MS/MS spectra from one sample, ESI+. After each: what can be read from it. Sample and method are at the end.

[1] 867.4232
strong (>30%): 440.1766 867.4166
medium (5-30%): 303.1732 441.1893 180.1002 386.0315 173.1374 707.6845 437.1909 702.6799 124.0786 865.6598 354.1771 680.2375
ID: No confident match or formula. Elutes at 3.4 min.

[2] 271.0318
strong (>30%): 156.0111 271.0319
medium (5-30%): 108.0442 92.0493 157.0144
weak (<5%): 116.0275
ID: [M+H]+, C9H10N4O2S2, Cc1nnc(NS(=O)(=O)c2ccc(N)cc2)s1, sulfamethizole [level 2]. Elutes at 2.2 min.
Fragment ions: m/z 92.0493 C6H6N+ (piece *c1ccc(N)cc1) | m/z 108.0442 C6H6NO+ | m/z 116.0275 C3H6N3S+ | m/z 156.0111 C6H6NO2S+ (piece *S(=O)(=O)c1ccc(N)cc1) | m/z 271.0319 precursor

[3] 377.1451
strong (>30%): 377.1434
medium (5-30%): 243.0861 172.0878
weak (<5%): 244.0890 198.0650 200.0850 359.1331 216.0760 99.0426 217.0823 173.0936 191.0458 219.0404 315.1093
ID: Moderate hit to Riboflavin, Cc1cc2nc3c(=O)[nH]c(=O)nc-3n(CC(O)C(O)C(O)CO)c2cc1C; C17H20N4O6 as [M+H]+. The formula is firmer than the structure. Elutes at 2.3 min.
Fragment ions: m/z 172.0878 C12H12O+• | m/z 198.0650 C11H8N3O+ | m/z 243.0861 C11H15O6+ | m/z 359.1331 C17H19N4O5+ (H2O lost) | m/z 377.1434 precursor

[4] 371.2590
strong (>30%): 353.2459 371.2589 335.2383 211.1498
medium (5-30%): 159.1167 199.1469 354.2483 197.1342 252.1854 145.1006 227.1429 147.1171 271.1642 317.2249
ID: Composition C24H35O3+; not identified further. Elutes at 3.8 min.
Fragment ions: m/z 145.1006 C11H13+ | m/z 147.1171 C11H15+ | m/z 159.1167 C12H15+ | m/z 199.1469 C15H19+ | m/z 227.1429 C16H19O+ | m/z 317.2249 C24H29+ (3 H2O lost) | m/z 353.2459 C24H33O2+ (H2O lost) | m/z 371.2589 precursor

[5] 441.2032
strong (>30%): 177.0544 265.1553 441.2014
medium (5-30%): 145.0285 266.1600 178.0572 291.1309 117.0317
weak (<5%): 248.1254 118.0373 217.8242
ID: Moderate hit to Diferuloyl putrescine, COc1cc(C=CC(=O)NCCCCNC(=O)C=Cc2ccc(O)c(OC)c2)ccc1O; C24H28N2O6 as [M+H]+. The formula is firmer than the structure. Elutes at 3.5 min.
Fragment ions: m/z 145.0285 C9H5O2+ | m/z 177.0544 C10H9O3+ | m/z 265.1553 C14H21N2O3+ | m/z 441.2014 precursor

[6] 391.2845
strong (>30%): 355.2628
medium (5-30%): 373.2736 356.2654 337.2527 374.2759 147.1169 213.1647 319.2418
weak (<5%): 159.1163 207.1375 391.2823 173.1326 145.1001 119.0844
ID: Composition C24H39O4+; not identified further. Class: Steroids and steroid derivatives. Elutes at 3.9 min.
Fragment ions: m/z 147.1169 C11H15+ | m/z 159.1163 C12H15+ | m/z 207.1375 C13H19O2+ | m/z 319.2418 C24H31+ (H8O4 lost) | m/z 337.2527 C24H33O+ (3 H2O lost) | m/z 355.2628 C24H35O2+ (2 H2O lost) | m/z 373.2736 C24H37O3+ (H2O lost) | m/z 391.2823 precursor

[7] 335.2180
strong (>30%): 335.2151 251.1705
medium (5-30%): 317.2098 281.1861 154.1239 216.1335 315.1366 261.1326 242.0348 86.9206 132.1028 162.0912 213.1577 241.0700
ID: Unassigned. Elutes at 0.7 min.

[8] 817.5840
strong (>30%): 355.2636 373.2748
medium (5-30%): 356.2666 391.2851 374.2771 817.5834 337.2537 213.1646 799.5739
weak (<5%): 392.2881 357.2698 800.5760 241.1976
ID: Composition C48H81O10+; not identified further. Class: Steroids and steroid derivatives. Elutes at 3.9 min.
Chance of each structure for C24H40O5 [2M+H]+: 30% cholic acid, CC(CCC(=O)O)C1CCC2C3C(O)CC4CC(O)CCC4(C)C3CC(O)C12C | 70% other
Fragment ions: m/z 355.2636 C24H35O2+ | m/z 373.2748 C24H37O3+ | m/z 391.2851 C24H39O4+ | m/z 799.5739 C48H79O9+ (H2O lost) | m/z 817.5834 precursor

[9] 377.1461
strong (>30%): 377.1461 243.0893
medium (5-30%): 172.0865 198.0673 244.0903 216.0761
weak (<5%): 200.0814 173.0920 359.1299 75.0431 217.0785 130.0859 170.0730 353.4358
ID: C17H20N4O6, [M+H]+: Riboflavin or an isomer (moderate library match). Cc1cc2nc3c(=O)[nH]c(=O)nc-3n(CC(O)C(O)C(O)CO)c2cc1C. Elutes at 2.3 min.
Fragment ions: m/z 75.0431 C3H7O2+ | m/z 172.0865 C10H10N3+ | m/z 198.0673 C13H10O2+• | m/z 200.0814 C11H10N3O+ | m/z 216.0761 C11H10N3O2+ | m/z 243.0893 C14H13NO3+• | m/z 377.1461 precursor

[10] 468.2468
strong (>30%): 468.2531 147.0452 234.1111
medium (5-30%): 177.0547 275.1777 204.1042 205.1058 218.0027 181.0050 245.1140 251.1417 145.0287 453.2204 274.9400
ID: Not annotated. Elutes at 2.8 min.

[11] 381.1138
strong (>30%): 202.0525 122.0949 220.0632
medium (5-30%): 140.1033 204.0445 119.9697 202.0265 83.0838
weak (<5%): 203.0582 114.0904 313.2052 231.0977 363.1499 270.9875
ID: Composition C12H26N2NaO6S2+; not identified further. Elutes at 0.9 min.
Fragment ions: m/z 202.0525 C8H12NO3S+ | m/z 220.0632 C8H14NO4S+

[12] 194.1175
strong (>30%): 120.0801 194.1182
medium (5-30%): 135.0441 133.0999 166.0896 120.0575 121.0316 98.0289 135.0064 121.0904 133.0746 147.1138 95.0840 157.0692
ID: Likely formula C11H15NO2 ([M+H]+, ion C11H16NO2+). Elutes at 2.3 min.
Fragment ions: m/z 120.0801 C8H10N+ (C3H6O2 lost) | m/z 135.0441 C8H7O2+ (C3H9N lost) | m/z 194.1182 precursor

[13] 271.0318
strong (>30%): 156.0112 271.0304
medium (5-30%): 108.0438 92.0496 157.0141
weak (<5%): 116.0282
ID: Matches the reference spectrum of sulfamethizole. Formula C9H10N4O2S2, ion [M+H]+, structure Cc1nnc(NS(=O)(=O)c2ccc(N)cc2)s1. Elutes at 2.2 min.
Fragment ions: m/z 92.0496 C6H6N+ (piece *c1ccc(N)cc1) | m/z 108.0438 C6H6NO+ | m/z 116.0282 C3H6N3S+ | m/z 156.0112 C6H6NO2S+ (piece *S(=O)(=O)c1ccc(N)cc1) | m/z 271.0304 precursor

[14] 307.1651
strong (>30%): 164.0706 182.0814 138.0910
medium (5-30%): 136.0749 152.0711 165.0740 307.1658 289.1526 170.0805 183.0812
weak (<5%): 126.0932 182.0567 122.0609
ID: Composition C16H23N2O4+; not identified further. Elutes at 2.8 min.
Fragment ions: m/z 136.0749 C8H10NO+ | m/z 138.0910 C8H12NO+ | m/z 152.0711 C8H10NO2+ | m/z 164.0706 C9H10NO2+ | m/z 170.0805 C8H12NO3+ | m/z 182.0814 C9H12NO3+ | m/z 307.1658 precursor

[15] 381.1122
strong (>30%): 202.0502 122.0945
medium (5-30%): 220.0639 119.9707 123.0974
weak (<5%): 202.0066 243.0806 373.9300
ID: Composition C12H26N2NaO6S2+; not identified further. Class: Organic sulfuric acids and derivatives. Elutes at 0.8 min.
Fragment ions: m/z 122.0945 C6H13NNa+ | m/z 220.0639 C8H14NO4S+

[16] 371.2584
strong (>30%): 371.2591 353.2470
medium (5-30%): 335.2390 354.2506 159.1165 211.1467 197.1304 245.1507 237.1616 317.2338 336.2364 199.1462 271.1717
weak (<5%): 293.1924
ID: Composition C24H35O3+; not identified further. Elutes at 3.9 min.
Fragment ions: m/z 159.1165 C12H15+ | m/z 353.2470 C24H33O2+ (H2O lost) | m/z 371.2591 precursor

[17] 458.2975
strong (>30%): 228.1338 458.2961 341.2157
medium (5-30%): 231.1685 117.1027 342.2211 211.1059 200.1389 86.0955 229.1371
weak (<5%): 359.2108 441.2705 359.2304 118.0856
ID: Likely formula C21H39N5O6 ([M+H]+, ion C21H40N5O6+). Elutes at 2.6 min.
Fragment ions: m/z 86.0955 C5H12N+ | m/z 117.1027 C5H13N2O+ | m/z 200.1389 C9H18N3O2+ | m/z 228.1338 C10H18N3O3+ | m/z 441.2705 C21H37N4O6+ (NH3 lost) | m/z 458.2961 precursor

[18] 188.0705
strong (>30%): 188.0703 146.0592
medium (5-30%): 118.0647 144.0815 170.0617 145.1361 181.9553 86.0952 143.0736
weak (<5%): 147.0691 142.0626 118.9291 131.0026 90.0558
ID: Composition C11H10NO2+; not identified further. Elutes at 0.9 min.
Fragment ions: m/z 118.0647 C8H8N+ (C3H2O2 lost) | m/z 143.0736 C10H9N+• | m/z 144.0815 C10H10N+ (CO2 lost) | m/z 146.0592 C9H8NO+ (C2H2O lost) | m/z 188.0703 precursor

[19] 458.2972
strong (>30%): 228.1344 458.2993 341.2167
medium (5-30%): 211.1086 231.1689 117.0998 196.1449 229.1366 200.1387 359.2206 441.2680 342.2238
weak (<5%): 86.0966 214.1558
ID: Likely formula C21H39N5O6 ([M+H]+, ion C21H40N5O6+). Elutes at 2.6 min.
Fragment ions: m/z 86.0966 C5H12N+ | m/z 196.1449 C10H18N3O+ | m/z 200.1387 C9H18N3O2+ | m/z 228.1344 C10H18N3O3+ | m/z 341.2167 C16H29N4O4+ | m/z 441.2680 C21H37N4O6+ (NH3 lost) | m/z 458.2993 precursor

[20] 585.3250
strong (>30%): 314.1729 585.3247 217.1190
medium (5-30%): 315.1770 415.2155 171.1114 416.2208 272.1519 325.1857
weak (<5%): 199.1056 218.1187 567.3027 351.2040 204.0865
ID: Likely formula C26H44N6O9 ([M+H]+, ion C26H45N6O9+). Class: Polypeptides. Elutes at 1.9 min.
Chance of each structure for C26H44N6O9 [M+H]+: 15% CC(N)C(=O)NC(C(=O)NC(C(=O)N1CCCC1C(=O)N1CCCC1C(=O)NC(C(=O)O)C(C)O)C(C)O)C(C)C (in silico) | 85% other
Fragment ions: m/z 217.1190 C10H13N6+ | m/z 415.2155 C13H31N6O9+ | m/z 585.3247 precursor

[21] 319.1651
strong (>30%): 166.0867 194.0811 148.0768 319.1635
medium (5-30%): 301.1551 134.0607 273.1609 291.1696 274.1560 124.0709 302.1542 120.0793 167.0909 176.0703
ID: Likely formula C17H22N2O4 ([M+H]+, ion C17H23N2O4+). Elutes at 3.2 min.
Fragment ions: m/z 134.0607 C8H8NO+ | m/z 166.0867 C9H12NO2+ | m/z 176.0703 C10H10NO2+ | m/z 194.0811 C10H12NO3+ | m/z 291.1696 C16H23N2O3+ (CO lost) | m/z 301.1551 C17H21N2O3+ (H2O lost) | m/z 319.1635 precursor

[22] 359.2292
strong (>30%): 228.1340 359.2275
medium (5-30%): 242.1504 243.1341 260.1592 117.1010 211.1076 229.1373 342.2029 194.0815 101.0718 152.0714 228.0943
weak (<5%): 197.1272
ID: Composition C16H31N4O5+; not identified further. Elutes at 2.2 min.
Chance of each structure for C16H30N4O5 [M+H]+: 21% Val-Gln-Leu, CC(C)CC(NC(=O)C(CCC(N)=O)NC(=O)C(N)C(C)C)C(=O)O | 12% Val-Gln-Ile, CCC(C)C(NC(=O)C(CCC(N)=O)NC(=O)C(N)C(C)C)C(=O)O | 5% Gln-Val-Leu, CC(C)CC(NC(=O)C(NC(=O)C(N)CCC(N)=O)C(C)C)C(=O)O | 62% other
Fragment ions: m/z 194.0815 C10H12NO3+ | m/z 197.1272 C10H17N2O2+ | m/z 211.1076 C10H15N2O3+ | m/z 228.1340 C10H18N3O3+ | m/z 242.1504 C11H20N3O3+ | m/z 243.1341 C11H19N2O4+ | m/z 260.1592 C11H22N3O4+ (C5H9NO lost) | m/z 342.2029 C16H28N3O5+ (NH3 lost) | m/z 359.2275 precursor

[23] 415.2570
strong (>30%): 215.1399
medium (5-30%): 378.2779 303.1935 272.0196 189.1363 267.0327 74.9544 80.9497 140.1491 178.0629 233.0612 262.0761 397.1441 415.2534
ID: Unknown. Elutes at 2.5 min.

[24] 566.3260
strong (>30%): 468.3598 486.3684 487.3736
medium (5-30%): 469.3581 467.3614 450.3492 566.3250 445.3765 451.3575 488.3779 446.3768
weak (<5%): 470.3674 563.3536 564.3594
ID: Likely formula C29H47N3O6S ([M+H]+, ion C29H48N3O6S+). Elutes at 3.8 min.
Chance of each structure for C29H47N3O6S [M+H]+: 7% CC(CCC(=O)NCCc1cnc[nH]1)C1CCC2C3C(O)CC4CC(OS(=O)(=O)O)CCC4(C)C3CCC12C (in silico) | 6% CC(CCC(=O)NCCc1cnc[nH]1)C1CCC2C3CCC4CC(OS(=O)(=O)O)CCC4(C)C3CC(O)C12C (in silico) | 4% CC(CCC(=O)NCCc1cnc[nH]1)C1CCC2C3C(OS(=O)(=O)O)CC4CC(O)CCC4(C)C3CCC12C (in silico) | 83% other
Fragment ions: m/z 450.3492 C26H48N3OS+ | m/z 468.3598 C29H46N3O2+ (H2O4S lost) | m/z 486.3684 C29H48N3O3+ (SO3 lost) | m/z 566.3250 precursor

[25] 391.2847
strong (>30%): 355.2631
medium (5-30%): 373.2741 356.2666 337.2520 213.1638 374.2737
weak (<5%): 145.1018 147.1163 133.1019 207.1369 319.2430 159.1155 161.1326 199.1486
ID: Composition C24H39O4+; not identified further. Elutes at 4.0 min.
Fragment ions: m/z 133.1019 C10H13+ | m/z 145.1018 C11H13+ | m/z 147.1163 C11H15+ | m/z 207.1369 C13H19O2+ | m/z 213.1638 C16H21+ | m/z 337.2520 C24H33O+ (3 H2O lost) | m/z 355.2631 C24H35O2+ (2 H2O lost) | m/z 373.2741 C24H37O3+ (H2O lost)

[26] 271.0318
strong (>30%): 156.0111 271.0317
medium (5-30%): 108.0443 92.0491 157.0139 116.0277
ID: Putatively sulfamethizole (C9H10N4O2S2, [M+H]+): Cc1nnc(NS(=O)(=O)c2ccc(N)cc2)s1. Elutes at 2.2 min.
Fragment ions: m/z 92.0491 C6H6N+ (piece *c1ccc(N)cc1) | m/z 108.0443 C6H6NO+ | m/z 116.0277 C3H6N3S+ | m/z 156.0111 C6H6NO2S+ (piece *S(=O)(=O)c1ccc(N)cc1) | m/z 271.0317 precursor

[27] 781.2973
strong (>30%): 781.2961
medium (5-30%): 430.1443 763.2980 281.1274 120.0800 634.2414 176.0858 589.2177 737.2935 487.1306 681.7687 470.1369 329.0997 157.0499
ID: Unknown. Elutes at 3.2 min.

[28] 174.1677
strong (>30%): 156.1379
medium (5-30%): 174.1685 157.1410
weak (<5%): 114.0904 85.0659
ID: Unknown. Elutes at 0.7 min.

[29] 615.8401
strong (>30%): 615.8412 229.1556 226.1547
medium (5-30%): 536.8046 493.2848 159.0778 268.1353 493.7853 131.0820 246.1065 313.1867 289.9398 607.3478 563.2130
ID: Not annotated. Elutes at 3.1 min.

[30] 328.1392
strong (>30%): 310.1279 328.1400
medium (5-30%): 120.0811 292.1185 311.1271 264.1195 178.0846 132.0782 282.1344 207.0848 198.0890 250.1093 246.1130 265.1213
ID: Composition C15H22NO7+; not identified further. Elutes at 0.6 min.
Fragment ions: m/z 120.0811 C8H10N+ | m/z 246.1130 C14H16NO3+ (CH6O4 lost) | m/z 282.1344 C14H20NO5+ (CH2O2 lost) | m/z 292.1185 C15H18NO5+ (2 H2O lost) | m/z 310.1279 C15H20NO6+ (H2O lost) | m/z 328.1400 precursor

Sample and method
Source: Homo sapiens
MS platform: impact
Run details: time: day 0; clinical group: healthy; extract: ethanol-water (9:1); method: C18 reverse phase, ESI positive, Maxis Impact HD; material: feces
Study: Malawi Legume Study
Keywords: Stool, metabolomics
